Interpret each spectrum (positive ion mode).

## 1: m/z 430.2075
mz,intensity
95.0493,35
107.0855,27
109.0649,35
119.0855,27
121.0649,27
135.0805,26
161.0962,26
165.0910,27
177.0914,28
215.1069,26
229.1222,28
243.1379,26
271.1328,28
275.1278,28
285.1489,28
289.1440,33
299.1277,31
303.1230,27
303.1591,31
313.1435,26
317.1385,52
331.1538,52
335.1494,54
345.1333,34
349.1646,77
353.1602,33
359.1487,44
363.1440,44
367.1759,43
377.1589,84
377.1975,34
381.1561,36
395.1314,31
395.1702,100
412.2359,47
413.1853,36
Likely formula C20H28O9 ([M+NH4]+, ion C20H32NO9+). Estimated probability 0.96. Retention 5.9 min.
Assigned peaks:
  395.1702 C20H27O8+ (H2O + NH3 lost)
  377.1589 C20H25O7+ (2 H2O + NH3 lost)
  367.1759 C19H27O7+ (CH5NO2 lost)
  363.1440 C19H23O7+ (CH9NO2 lost)
  359.1487 C20H23O6+ (H9NO3 lost)
  353.1602 C18H25O7+ (C2H7NO2 lost)
  349.1646 C19H25O6+ (CH7NO3 lost)
  345.1333 C19H21O6+ (CH11NO3 lost)
  335.1494 C18H23O6+ (C2H9NO3 lost)
  331.1538 C19H23O5+ (CH9NO4 lost)
  317.1385 C18H21O5+
  313.1435 C19H21O4+
  303.1591 C18H23O4+
  303.1230 C17H19O5+
  299.1277 C18H19O4+
  289.1440 C17H21O4+
  285.1489 C18H21O3+
  271.1328 C17H19O3+
  229.1222 C15H17O2+
  215.1069 C14H15O2+
  177.0914 C11H13O2+
  165.0910 C10H13O2+
  161.0962 C11H13O+
  135.0805 C9H11O+
  121.0649 C8H9O+
  119.0855 C9H11+
  109.0649 C7H9O+
  107.0855 C8H11+
  95.0493 C6H7O+

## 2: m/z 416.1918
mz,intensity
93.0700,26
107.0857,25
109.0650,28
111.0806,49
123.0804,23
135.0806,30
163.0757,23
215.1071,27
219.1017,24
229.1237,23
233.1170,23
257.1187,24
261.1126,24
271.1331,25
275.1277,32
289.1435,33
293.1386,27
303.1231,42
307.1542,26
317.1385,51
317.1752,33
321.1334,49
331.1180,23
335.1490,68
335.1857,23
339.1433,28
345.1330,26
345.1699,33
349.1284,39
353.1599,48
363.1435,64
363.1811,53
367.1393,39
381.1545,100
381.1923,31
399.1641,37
Likely formula C19H26O9 ([M+NH4]+, ion C19H30NO9+). Estimated probability 0.95. Retention 5.7 min.
Assigned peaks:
  381.1545 C19H25O8+ (H2O + NH3 lost)
  367.1393 C18H23O8+ (CH7NO lost)
  363.1435 C19H23O7+ (2 H2O + NH3 lost)
  353.1599 C18H25O7+ (CH5NO2 lost)
  349.1284 C18H21O7+ (CH9NO2 lost)
  345.1330 C19H21O6+ (H9NO3 lost)
  339.1433 C17H23O7+ (C2H7NO2 lost)
  335.1490 C18H23O6+ (CH7NO3 lost)
  331.1180 C18H19O6+ (CH11NO3 lost)
  321.1334 C17H21O6+ (C2H9NO3 lost)
  317.1385 C18H21O5+ (CH9NO4 lost)
  307.1542 C17H23O5+
  303.1231 C17H19O5+
  293.1386 C16H21O5+
  289.1435 C17H21O4+
  275.1277 C16H19O4+
  271.1331 C17H19O3+
  233.1170 C14H17O3+
  219.1017 C13H15O3+
  215.1071 C14H15O2+
  163.0757 C10H11O2+
  135.0806 C9H11O+
  123.0804 C8H11O+
  111.0806 C7H11O+
  109.0650 C7H9O+
  107.0857 C8H11+
  93.0700 C7H9+

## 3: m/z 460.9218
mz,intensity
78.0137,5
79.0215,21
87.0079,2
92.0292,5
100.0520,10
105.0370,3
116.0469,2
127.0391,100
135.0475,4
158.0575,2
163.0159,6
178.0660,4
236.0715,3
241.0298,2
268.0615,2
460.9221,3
Not annotated. Retention 5.7 min.

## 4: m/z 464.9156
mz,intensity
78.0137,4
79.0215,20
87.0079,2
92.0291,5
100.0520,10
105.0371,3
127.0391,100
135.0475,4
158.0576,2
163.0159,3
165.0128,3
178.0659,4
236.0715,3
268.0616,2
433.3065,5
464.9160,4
No confident match or formula. Retention 5.7 min.

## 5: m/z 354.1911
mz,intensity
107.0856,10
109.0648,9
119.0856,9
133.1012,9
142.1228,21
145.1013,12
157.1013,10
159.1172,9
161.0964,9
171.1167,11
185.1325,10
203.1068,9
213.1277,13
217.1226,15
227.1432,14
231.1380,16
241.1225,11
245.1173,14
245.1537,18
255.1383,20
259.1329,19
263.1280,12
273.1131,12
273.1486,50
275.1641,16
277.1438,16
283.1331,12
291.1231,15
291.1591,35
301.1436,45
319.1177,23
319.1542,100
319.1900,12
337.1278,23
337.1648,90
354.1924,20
Composition C18H28NO6+; not identified further. Estimated probability 1.00. Retention 5.8 min.
Assigned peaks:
  354.1924 C18H28NO6+ precursor
  337.1648 C18H25O6+ (NH3 lost)
  319.1542 C18H23O5+ (H2O + NH3 lost)
  301.1436 C18H21O4+ (2 H2O + NH3 lost)
  291.1591 C17H23O4+ (CH5NO2 lost)
  291.1231 C16H19O5+ (C2H9NO lost)
  283.1331 C18H19O3+ (H9NO3 lost)
  277.1438 C16H21O4+ (C2H7NO2 lost)
  275.1641 C17H23O3+ (CH5NO3 lost)
  273.1486 C17H21O3+ (CH7NO3 lost)
  273.1131 C16H17O4+ (C2H11NO2 lost)
  263.1280 C15H19O4+ (C3H9NO2 lost)
  259.1329 C16H19O3+ (C2H9NO3 lost)
  255.1383 C17H19O2+ (CH9NO4 lost)
  245.1537 C16H21O2+
  245.1173 C15H17O3+
  241.1225 C16H17O2+
  231.1380 C15H19O2+
  227.1432 C16H19O+
  217.1226 C14H17O2+
  213.1277 C15H17O+
  203.1068 C13H15O2+
  185.1325 C14H17+
  171.1167 C13H15+
  161.0964 C11H13O+
  159.1172 C12H15+
  157.1013 C12H13+
  119.0856 C9H11+
  109.0648 C7H9O+
  107.0856 C8H11+

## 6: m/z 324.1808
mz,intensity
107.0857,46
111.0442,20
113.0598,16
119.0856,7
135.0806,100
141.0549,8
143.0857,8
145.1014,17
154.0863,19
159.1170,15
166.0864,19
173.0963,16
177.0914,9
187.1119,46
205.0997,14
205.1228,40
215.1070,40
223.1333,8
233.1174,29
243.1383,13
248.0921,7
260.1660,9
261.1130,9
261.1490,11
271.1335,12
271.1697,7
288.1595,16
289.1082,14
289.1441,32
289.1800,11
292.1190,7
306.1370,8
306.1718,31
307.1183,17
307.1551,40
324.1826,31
Composition C17H26NO5+; not identified further. Estimated probability 1.00. Retention 5.8 min.
Assigned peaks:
  324.1826 C17H26NO5+ precursor
  307.1551 C17H23O5+ (NH3 lost)
  289.1441 C17H21O4+ (H2O + NH3 lost)
  288.1595 C17H22NO3+ (2 H2O lost)
  271.1335 C17H19O3+ (2 H2O + NH3 lost)
  261.1490 C16H21O3+ (CH5NO2 lost)
  261.1130 C15H17O4+ (C2H9NO lost)
  243.1383 C16H19O2+ (CH7NO3 lost)
  233.1174 C14H17O3+ (C3H9NO2 lost)
  223.1333 C13H19O3+
  215.1070 C14H15O2+
  205.1228 C13H17O2+
  187.1119 C13H15O+
  177.0914 C11H13O2+
  173.0963 C12H13O+
  166.0864 C9H12NO2+
  159.1170 C12H15+
  154.0863 C8H12NO2+
  143.0857 C11H11+
  141.0549 C7H9O3+
  135.0806 C9H11O+
  119.0856 C9H11+
  113.0598 C6H9O2+
  111.0442 C6H7O2+
  107.0857 C8H11+

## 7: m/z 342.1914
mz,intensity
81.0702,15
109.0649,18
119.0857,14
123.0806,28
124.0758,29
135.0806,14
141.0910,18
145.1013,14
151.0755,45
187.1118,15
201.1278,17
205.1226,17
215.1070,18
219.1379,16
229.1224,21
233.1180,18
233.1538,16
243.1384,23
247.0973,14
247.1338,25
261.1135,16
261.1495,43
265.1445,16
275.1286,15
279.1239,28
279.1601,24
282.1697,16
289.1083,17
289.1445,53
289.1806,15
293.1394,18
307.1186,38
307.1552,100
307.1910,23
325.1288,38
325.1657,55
Composition C17H28NO6+; not identified further. Estimated probability 1.00. Retention 5.9 min.
Assigned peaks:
  325.1657 C17H25O6+ (NH3 lost)
  307.1552 C17H23O5+ (H2O + NH3 lost)
  293.1394 C16H21O5+ (CH7NO lost)
  289.1445 C17H21O4+ (2 H2O + NH3 lost)
  282.1697 C15H24NO4+ (C2H4O2 lost)
  279.1601 C16H23O4+ (CH5NO2 lost)
  279.1239 C15H19O5+ (C2H9NO lost)
  275.1286 C16H19O4+ (CH9NO2 lost)
  265.1445 C15H21O4+ (C2H7NO2 lost)
  261.1495 C16H21O3+ (CH7NO3 lost)
  247.1338 C15H19O3+ (C2H9NO3 lost)
  247.0973 C14H15O4+ (C3H13NO2 lost)
  243.1384 C16H19O2+ (CH9NO4 lost)
  233.1538 C15H21O2+
  233.1180 C14H17O3+
  229.1224 C15H17O2+
  219.1379 C14H19O2+
  215.1070 C14H15O2+
  205.1226 C13H17O2+
  201.1278 C14H17O+
  187.1118 C13H15O+
  151.0755 C9H11O2+
  141.0910 C8H13O2+
  135.0806 C9H11O+
  123.0806 C8H11O+
  119.0857 C9H11+
  109.0649 C7H9O+
  81.0702 C6H9+

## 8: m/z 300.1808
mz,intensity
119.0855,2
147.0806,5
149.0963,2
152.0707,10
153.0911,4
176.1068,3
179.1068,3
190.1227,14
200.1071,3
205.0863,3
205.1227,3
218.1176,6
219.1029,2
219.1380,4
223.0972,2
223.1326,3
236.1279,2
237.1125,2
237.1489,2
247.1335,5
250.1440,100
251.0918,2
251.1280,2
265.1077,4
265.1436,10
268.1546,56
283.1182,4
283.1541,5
Composition C15H26NO5+; not identified further. Estimated probability 1.00. Retention 5.9 min.
Assigned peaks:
  283.1541 C15H23O5+ (NH3 lost)
  268.1546 C14H22NO4+ (CH4O lost)
  265.1436 C15H21O4+ (H2O + NH3 lost)
  250.1440 C14H20NO3+ (CH6O2 lost)
  247.1335 C15H19O3+ (2 H2O + NH3 lost)
  218.1176 C13H16NO2+ (C2H10O3 lost)
  190.1227 C12H16NO+
  152.0707 C8H10NO2+
  147.0806 C10H11O+

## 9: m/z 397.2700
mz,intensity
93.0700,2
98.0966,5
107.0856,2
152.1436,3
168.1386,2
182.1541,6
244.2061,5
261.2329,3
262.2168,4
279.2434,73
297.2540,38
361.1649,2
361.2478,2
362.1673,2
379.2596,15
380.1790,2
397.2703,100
Likely formula C21H36N2O5 ([M+H]+, ion C21H37N2O5+). Estimated probability 0.86. Retention 5.7 min.
Assigned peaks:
  397.2703 C21H37N2O5+ precursor
  379.2596 C21H35N2O4+ (H2O lost)
  297.2540 C17H33N2O2+
  279.2434 C17H31N2O+
  262.2168 C17H28NO+
  244.2061 C17H26N+
  182.1541 C11H20NO+
  98.0966 C6H12N+

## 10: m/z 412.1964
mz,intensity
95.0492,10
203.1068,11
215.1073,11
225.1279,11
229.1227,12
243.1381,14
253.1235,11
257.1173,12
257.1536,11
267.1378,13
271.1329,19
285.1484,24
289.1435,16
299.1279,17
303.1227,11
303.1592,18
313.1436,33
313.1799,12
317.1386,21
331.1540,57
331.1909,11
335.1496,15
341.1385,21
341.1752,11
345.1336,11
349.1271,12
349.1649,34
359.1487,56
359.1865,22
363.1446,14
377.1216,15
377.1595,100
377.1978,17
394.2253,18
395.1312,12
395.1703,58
Likely formula C20H26O8 ([M+NH4]+, ion C20H30NO8+). Estimated probability 0.99. Retention 5.7 min.
Assigned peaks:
  395.1703 C20H27O8+ (NH3 lost)
  377.1595 C20H25O7+ (H2O + NH3 lost)
  363.1446 C19H23O7+ (CH7NO lost)
  359.1487 C20H23O6+ (2 H2O + NH3 lost)
  349.1649 C19H25O6+ (CH5NO2 lost)
  345.1336 C19H21O6+ (CH9NO2 lost)
  341.1385 C20H21O5+ (H9NO3 lost)
  335.1496 C18H23O6+ (C2H7NO2 lost)
  331.1540 C19H23O5+ (CH7NO3 lost)
  317.1386 C18H21O5+ (C2H9NO3 lost)
  313.1436 C19H21O4+ (CH9NO4 lost)
  303.1592 C18H23O4+
  303.1227 C17H19O5+
  299.1279 C18H19O4+
  289.1435 C17H21O4+
  285.1484 C18H21O3+
  271.1329 C17H19O3+
  267.1378 C18H19O2+
  257.1536 C17H21O2+
  253.1235 C17H17O2+
  243.1381 C16H19O2+
  229.1227 C15H17O2+
  225.1279 C16H17O+
  215.1073 C14H15O2+
  203.1068 C13H15O2+
  95.0492 C6H7O+

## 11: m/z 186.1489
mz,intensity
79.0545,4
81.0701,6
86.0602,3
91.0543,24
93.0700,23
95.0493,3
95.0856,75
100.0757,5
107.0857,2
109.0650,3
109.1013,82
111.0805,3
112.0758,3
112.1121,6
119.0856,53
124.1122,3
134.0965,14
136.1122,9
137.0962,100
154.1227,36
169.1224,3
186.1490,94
Composition C10H20NO2+; not identified further. Estimated probability 1.00. Retention 5.7 min.
Assigned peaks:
  186.1490 C10H20NO2+ precursor
  154.1227 C9H16NO+ (CH4O lost)
  137.0962 C9H13O+ (CH7NO lost)
  136.1122 C9H14N+ (CH6O2 lost)
  134.0965 C9H12N+ (CH8O2 lost)
  119.0856 C9H11+ (CH9NO2 lost)
  112.1121 C7H14N+ (C3H6O2 lost)
  109.1013 C8H13+ (C2H7NO2 lost)
  100.0757 C5H10NO+ (C5H10O lost)
  95.0856 C7H11+ (C3H9NO2 lost)
  93.0700 C7H9+ (C3H11NO2 lost)
  91.0543 C7H7+ (C3H13NO2 lost)
  81.0701 C6H9+

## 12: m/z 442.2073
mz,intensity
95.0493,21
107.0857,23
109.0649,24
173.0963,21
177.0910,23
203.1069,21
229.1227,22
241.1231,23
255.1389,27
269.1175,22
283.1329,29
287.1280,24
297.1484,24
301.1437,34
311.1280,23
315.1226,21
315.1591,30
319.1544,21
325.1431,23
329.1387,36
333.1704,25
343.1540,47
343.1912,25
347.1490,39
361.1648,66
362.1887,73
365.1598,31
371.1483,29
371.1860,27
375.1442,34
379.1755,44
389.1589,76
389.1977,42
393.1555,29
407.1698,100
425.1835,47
Likely formula C21H28O9 ([M+NH4]+, ion C21H32NO9+). Estimated probability 0.96. Retention 5.9 min.
Assigned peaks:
  407.1698 C21H27O8+ (H2O + NH3 lost)
  393.1555 C20H25O8+ (CH7NO lost)
  389.1589 C21H25O7+ (2 H2O + NH3 lost)
  379.1755 C20H27O7+ (CH5NO2 lost)
  375.1442 C20H23O7+ (CH9NO2 lost)
  371.1483 C21H23O6+ (H9NO3 lost)
  365.1598 C19H25O7+ (C2H7NO2 lost)
  361.1648 C20H25O6+ (CH7NO3 lost)
  347.1490 C19H23O6+ (C2H9NO3 lost)
  343.1540 C20H23O5+ (CH9NO4 lost)
  333.1704 C19H25O5+
  329.1387 C19H21O5+
  325.1431 C20H21O4+
  319.1544 C18H23O5+
  315.1591 C19H23O4+
  315.1226 C18H19O5+
  311.1280 C19H19O4+
  301.1437 C18H21O4+
  297.1484 C19H21O3+
  283.1329 C18H19O3+
  241.1231 C16H17O2+
  229.1227 C15H17O2+
  203.1069 C13H15O2+
  177.0910 C11H13O2+
  173.0963 C12H13O+
  109.0649 C7H9O+
  107.0857 C8H11+
  95.0493 C6H7O+

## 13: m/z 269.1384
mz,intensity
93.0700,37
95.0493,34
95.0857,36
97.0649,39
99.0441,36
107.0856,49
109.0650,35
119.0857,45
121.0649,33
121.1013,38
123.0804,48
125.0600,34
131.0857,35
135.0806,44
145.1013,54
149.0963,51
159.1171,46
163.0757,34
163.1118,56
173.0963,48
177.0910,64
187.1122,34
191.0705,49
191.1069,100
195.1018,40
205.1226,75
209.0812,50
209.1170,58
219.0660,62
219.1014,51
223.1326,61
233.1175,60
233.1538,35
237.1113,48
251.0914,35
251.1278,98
Composition C14H21O5+; not identified further. Estimated probability 0.99. Retention 5.6 min.
Assigned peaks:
  251.1278 C14H19O4+ (H2O lost)
  233.1175 C14H17O3+ (2 H2O lost)
  223.1326 C13H19O3+ (CH2O2 lost)
  219.1014 C13H15O3+ (CH6O2 lost)
  209.1170 C12H17O3+ (C2H4O2 lost)
  209.0812 C11H13O4+ (C3H8O lost)
  205.1226 C13H17O2+ (CH2O2 + H2O lost)
  195.1018 C11H15O3+ (C3H6O2 lost)
  191.1069 C12H15O2+ (C2H6O3 lost)
  191.0705 C11H11O3+ (C3H10O2 lost)
  187.1122 C13H15O+ (CH6O4 lost)
  177.0910 C11H13O2+ (C3H8O3 lost)
  173.0963 C12H13O+ (C2H8O4 lost)
  163.1118 C11H15O+
  163.0757 C10H11O2+
  159.1171 C12H15+
  149.0963 C10H13O+
  135.0806 C9H11O+
  131.0857 C10H11+
  125.0600 C7H9O2+
  123.0804 C8H11O+
  121.0649 C8H9O+
  119.0857 C9H11+
  109.0650 C7H9O+
  107.0856 C8H11+
  99.0441 C5H7O2+
  97.0649 C6H9O+
  95.0857 C7H11+
  95.0493 C6H7O+
  93.0700 C7H9+

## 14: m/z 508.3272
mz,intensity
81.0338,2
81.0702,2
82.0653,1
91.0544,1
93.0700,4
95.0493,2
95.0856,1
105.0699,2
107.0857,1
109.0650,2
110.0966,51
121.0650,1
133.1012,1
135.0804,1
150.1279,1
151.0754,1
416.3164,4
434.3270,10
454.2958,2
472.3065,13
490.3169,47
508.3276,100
Composition C28H46NO7+; not identified further. Estimated probability 1.00. Retention 5.9 min.
Assigned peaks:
  508.3276 C28H46NO7+ precursor
  490.3169 C28H44NO6+ (H2O lost)
  472.3065 C28H42NO5+ (2 H2O lost)
  434.3270 C26H44NO4+ (C2H2O3 lost)
  416.3164 C26H42NO3+ (C2H4O4 lost)
  110.0966 C7H12N+
  93.0700 C7H9+
  81.0702 C6H9+

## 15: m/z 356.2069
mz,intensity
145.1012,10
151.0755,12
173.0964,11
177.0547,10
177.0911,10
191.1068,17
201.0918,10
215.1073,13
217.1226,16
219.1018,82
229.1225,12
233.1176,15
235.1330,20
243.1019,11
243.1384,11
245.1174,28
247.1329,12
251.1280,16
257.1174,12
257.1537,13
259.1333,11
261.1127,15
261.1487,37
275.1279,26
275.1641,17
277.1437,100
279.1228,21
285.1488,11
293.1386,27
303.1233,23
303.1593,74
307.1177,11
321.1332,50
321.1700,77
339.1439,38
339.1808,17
Likely formula C18H26O6 ([M+NH4]+, ion C18H30NO6+). Estimated probability 0.96. Retention 5.6 min.
Assigned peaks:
  339.1808 C18H27O6+ (NH3 lost)
  321.1700 C18H25O5+ (H2O + NH3 lost)
  303.1593 C18H23O4+ (2 H2O + NH3 lost)
  293.1386 C16H21O5+ (C2H9NO lost)
  285.1488 C18H21O3+ (H9NO3 lost)
  279.1228 C15H19O5+ (C3H11NO lost)
  277.1437 C16H21O4+ (C2H9NO2 lost)
  275.1641 C17H23O3+ (CH7NO3 lost)
  275.1279 C16H19O4+ (C2H11NO2 lost)
  261.1487 C16H21O3+ (C2H9NO3 lost)
  261.1127 C15H17O4+ (C3H13NO2 lost)
  259.1333 C16H19O3+ (C2H11NO3 lost)
  257.1537 C17H21O2+ (CH9NO4 lost)
  257.1174 C16H17O3+ (C2H13NO3 lost)
  251.1280 C14H19O4+
  247.1329 C15H19O3+
  245.1174 C15H17O3+
  243.1384 C16H19O2+
  243.1019 C15H15O3+
  235.1330 C14H19O3+
  229.1225 C15H17O2+
  191.1068 C12H15O2+
  177.0911 C11H13O2+
  177.0547 C10H9O3+
  173.0964 C12H13O+
  151.0755 C9H11O2+

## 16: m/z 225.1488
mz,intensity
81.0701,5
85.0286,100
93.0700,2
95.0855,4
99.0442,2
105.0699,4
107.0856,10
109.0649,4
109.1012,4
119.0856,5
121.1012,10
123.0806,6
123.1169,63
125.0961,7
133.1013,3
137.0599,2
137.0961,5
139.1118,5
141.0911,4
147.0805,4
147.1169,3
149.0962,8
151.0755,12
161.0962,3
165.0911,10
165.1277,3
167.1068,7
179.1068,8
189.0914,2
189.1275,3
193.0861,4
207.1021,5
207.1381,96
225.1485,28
Likely formula C13H20O3 ([M+H]+, ion C13H21O3+). Estimated probability 0.95. Retention 5.8 min.
Assigned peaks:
  225.1485 C13H21O3+ precursor
  207.1381 C13H19O2+ (H2O lost)
  179.1068 C11H15O2+ (C2H6O lost)
  167.1068 C10H15O2+ (C3H6O lost)
  165.0911 C10H13O2+ (C3H8O lost)
  151.0755 C9H11O2+ (C4H10O lost)
  149.0962 C10H13O+ (C3H8O2 lost)
  139.1118 C9H15O+ (C4H6O2 lost)
  137.0961 C9H13O+ (C4H8O2 lost)
  125.0961 C8H13O+
  123.1169 C9H15+
  123.0806 C8H11O+
  119.0856 C9H11+
  109.1012 C8H13+
  107.0856 C8H11+
  95.0855 C7H11+
  85.0286 C4H5O2+
  81.0701 C6H9+

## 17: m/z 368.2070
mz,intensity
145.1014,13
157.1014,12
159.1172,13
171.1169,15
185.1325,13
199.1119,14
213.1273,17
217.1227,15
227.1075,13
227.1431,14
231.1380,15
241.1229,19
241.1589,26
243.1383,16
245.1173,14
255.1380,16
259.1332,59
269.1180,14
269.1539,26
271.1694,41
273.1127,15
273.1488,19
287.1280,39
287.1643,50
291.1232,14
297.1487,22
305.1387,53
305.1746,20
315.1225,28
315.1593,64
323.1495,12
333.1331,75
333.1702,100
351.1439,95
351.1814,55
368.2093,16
Likely formula C19H26O6 ([M+NH4]+, ion C19H30NO6+). Estimated probability 1.00. Retention 5.7 min.
Assigned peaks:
  368.2093 C19H30NO6+ precursor
  351.1814 C19H27O6+ (NH3 lost)
  333.1702 C19H25O5+ (H2O + NH3 lost)
  323.1495 C17H23O6+ (C2H7N lost)
  315.1593 C19H23O4+ (2 H2O + NH3 lost)
  305.1746 C18H25O4+ (CH5NO2 lost)
  305.1387 C17H21O5+ (C2H9NO lost)
  297.1487 C19H21O3+ (H9NO3 lost)
  291.1232 C16H19O5+ (C3H11NO lost)
  287.1643 C18H23O3+ (CH7NO3 lost)
  287.1280 C17H19O4+ (C2H11NO2 lost)
  273.1488 C17H21O3+ (C2H9NO3 lost)
  273.1127 C16H17O4+ (C3H13NO2 lost)
  271.1694 C18H23O2+ (CH7NO4 lost)
  269.1539 C18H21O2+ (CH9NO4 lost)
  269.1180 C17H17O3+ (C2H13NO3 lost)
  259.1332 C16H19O3+
  255.1380 C17H19O2+
  243.1383 C16H19O2+
  241.1589 C17H21O+
  241.1229 C16H17O2+
  231.1380 C15H19O2+
  227.1431 C16H19O+
  217.1227 C14H17O2+
  199.1119 C14H15O+
  185.1325 C14H17+
  171.1169 C13H15+
  159.1172 C12H15+
  157.1014 C12H13+

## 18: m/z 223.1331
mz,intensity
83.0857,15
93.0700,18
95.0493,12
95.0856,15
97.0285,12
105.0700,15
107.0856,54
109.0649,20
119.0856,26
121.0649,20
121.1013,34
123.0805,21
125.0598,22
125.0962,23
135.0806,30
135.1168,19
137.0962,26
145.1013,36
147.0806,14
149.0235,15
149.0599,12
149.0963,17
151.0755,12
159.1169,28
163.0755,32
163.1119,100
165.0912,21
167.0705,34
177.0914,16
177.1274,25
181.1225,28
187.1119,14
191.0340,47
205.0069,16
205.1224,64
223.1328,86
Composition C13H19O3+; not identified further. Estimated probability 1.00. Retention 6.0 min.
Assigned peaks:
  223.1328 C13H19O3+ precursor
  205.1224 C13H17O2+ (H2O lost)
  187.1119 C13H15O+ (2 H2O lost)
  181.1225 C11H17O2+ (C2H2O lost)
  177.1274 C12H17O+ (CH2O2 lost)
  177.0914 C11H13O2+ (C2H6O lost)
  167.0705 C9H11O3+ (C4H8 lost)
  165.0912 C10H13O2+ (C3H6O lost)
  163.1119 C11H15O+ (C2H4O2 lost)
  163.0755 C10H11O2+ (C3H8O lost)
  159.1169 C12H15+ (CH2O2 + H2O lost)
  151.0755 C9H11O2+ (C4H8O lost)
  149.0963 C10H13O+ (C3H6O2 lost)
  149.0599 C9H9O2+ (C4H10O lost)
  147.0806 C10H11O+ (C3H8O2 lost)
  137.0962 C9H13O+ (C4H6O2 lost)
  135.1168 C10H15+ (C3H4O3 lost)
  135.0806 C9H11O+ (C4H8O2 lost)
  125.0962 C8H13O+ (C5H6O2 lost)
  125.0598 C7H9O2+ (C6H10O lost)
  123.0805 C8H11O+
  121.0649 C8H9O+
  119.0856 C9H11+
  109.0649 C7H9O+
  107.0856 C8H11+
  105.0700 C8H9+
  97.0285 C5H5O2+
  95.0856 C7H11+
  95.0493 C6H7O+
  93.0700 C7H9+
  83.0857 C6H11+

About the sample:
Source given for the study: Ocean Environmental Samples
Instrument: Q Exactive
Study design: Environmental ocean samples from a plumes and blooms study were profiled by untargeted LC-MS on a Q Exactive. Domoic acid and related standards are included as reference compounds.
Method: Q Exactive LC-MS
Project: 220420 PlumesBlooms EnvMetabOrbi
